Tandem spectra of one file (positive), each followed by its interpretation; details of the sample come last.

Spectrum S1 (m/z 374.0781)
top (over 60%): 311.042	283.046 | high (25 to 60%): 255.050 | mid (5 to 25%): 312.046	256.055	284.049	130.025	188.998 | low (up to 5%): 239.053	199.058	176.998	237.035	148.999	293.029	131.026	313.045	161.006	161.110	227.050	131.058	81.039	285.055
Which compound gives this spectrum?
Formula C15H14F3N3O3S ([M+H]+), rings plus double bonds: 9. No structure assigned. Elutes at 178 s.

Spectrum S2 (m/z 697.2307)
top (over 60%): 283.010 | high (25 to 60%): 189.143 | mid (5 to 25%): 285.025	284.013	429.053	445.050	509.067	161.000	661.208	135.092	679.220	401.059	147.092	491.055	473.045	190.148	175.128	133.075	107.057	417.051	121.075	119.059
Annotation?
Peaks explained: 679.220 C31H30F3N10O3S+, 661.208 C31H28F3N10O2S+, 189.143 C9H21N2S+, 133.075 C8H9N2+, 121.075 C7H9N2+. Level 4: C31H31F3N10O4S | [M+H]+. Elutes at 251 s.

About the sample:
Organism listed for the study: Several mushrooms species
MS platform: impact HD
Extract: methanol
Material: mushroom fruiting body tissue
Setting: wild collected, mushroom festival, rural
Project: Mount Pisgah Mushrooms 2019 Samples
